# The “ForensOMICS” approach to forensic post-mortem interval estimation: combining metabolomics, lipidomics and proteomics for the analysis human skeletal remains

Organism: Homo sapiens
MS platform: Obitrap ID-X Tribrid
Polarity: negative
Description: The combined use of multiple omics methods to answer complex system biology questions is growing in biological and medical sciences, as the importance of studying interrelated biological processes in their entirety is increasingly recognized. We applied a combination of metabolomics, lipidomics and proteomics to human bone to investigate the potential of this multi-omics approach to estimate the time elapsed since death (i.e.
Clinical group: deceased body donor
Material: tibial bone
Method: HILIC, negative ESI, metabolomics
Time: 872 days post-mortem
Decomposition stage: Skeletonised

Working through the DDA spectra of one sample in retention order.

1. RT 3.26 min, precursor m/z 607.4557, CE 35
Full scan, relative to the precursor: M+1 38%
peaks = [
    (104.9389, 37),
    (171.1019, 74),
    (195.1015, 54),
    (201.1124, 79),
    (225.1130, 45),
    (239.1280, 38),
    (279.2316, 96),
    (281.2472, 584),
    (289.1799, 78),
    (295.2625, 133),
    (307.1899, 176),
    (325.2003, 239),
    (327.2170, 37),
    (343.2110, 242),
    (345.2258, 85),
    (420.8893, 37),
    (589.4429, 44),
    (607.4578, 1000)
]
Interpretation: Peaks explained: 343.2110 C18H31O6-, 325.2003 C18H29O5-, 307.1899 C18H27O4-, 281.2472 C18H33O2-. Best ion formula, uncertain: C36H63O7-. (p = 0.58)

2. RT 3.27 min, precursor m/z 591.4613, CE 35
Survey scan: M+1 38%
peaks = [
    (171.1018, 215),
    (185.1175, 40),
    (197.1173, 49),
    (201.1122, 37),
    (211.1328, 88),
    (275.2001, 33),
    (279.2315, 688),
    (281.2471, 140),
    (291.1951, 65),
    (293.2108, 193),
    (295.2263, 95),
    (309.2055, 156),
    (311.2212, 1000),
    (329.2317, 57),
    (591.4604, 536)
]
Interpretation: The ion is C36H63O6-. (p = 1.00)

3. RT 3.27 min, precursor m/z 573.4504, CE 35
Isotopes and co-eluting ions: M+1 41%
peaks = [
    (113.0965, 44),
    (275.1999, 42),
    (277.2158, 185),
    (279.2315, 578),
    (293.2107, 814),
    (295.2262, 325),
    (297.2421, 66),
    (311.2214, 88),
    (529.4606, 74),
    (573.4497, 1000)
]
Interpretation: Main product ions: 293.2107 C18H29O3-, 279.2315 C18H31O2-. The ion is C36H61O5-. Class: Fatty Acyls. (p = 1.00)

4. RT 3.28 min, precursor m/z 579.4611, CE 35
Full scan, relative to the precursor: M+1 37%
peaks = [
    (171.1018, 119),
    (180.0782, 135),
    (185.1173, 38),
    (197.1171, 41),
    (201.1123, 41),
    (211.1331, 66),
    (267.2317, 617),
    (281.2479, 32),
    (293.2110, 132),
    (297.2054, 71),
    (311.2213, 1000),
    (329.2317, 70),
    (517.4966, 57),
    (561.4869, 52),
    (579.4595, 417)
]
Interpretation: The ion is C35H63O6-. Class: Fatty Acyls. (p = 0.99)

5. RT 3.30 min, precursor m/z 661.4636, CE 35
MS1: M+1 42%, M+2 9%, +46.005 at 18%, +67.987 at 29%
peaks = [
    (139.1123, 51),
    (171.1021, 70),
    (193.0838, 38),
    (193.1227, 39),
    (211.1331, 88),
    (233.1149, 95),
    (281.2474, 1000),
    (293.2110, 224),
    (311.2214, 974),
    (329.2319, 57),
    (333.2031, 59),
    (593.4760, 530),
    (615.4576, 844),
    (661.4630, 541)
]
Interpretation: The ion is C37H66NaO8-. Class: Fatty Acyls. This ion alone may not settle the call. (p = 0.98)

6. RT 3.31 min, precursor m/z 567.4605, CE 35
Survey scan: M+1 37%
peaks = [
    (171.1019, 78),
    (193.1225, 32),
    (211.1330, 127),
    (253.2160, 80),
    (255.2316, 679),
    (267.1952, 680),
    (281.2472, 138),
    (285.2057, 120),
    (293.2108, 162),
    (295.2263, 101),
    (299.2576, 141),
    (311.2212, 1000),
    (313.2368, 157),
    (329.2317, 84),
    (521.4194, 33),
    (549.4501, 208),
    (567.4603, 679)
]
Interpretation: The ion is C34H63O6-. (p = 0.97)

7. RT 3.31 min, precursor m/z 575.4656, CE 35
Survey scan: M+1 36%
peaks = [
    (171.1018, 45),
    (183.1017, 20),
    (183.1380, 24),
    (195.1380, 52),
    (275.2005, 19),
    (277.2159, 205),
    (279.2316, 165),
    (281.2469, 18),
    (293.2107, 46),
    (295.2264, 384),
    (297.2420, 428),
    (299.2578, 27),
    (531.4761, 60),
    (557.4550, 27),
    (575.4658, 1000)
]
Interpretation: The ion is C36H63O5-. (p = 1.00)

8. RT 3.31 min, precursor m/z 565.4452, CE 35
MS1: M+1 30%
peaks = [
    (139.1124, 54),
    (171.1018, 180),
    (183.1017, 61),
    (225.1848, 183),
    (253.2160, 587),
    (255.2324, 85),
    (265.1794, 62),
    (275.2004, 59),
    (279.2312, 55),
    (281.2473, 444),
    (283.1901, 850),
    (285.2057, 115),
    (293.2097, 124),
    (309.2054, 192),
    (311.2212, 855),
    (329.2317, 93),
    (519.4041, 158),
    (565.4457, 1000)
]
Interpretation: Fragment formulas: 311.2212 C18H31O4-, 283.1901 C16H27O4-, 281.2473 C18H33O2-, 253.2160 C16H29O2-. The ion is C34H61O6-. (p = 0.98)
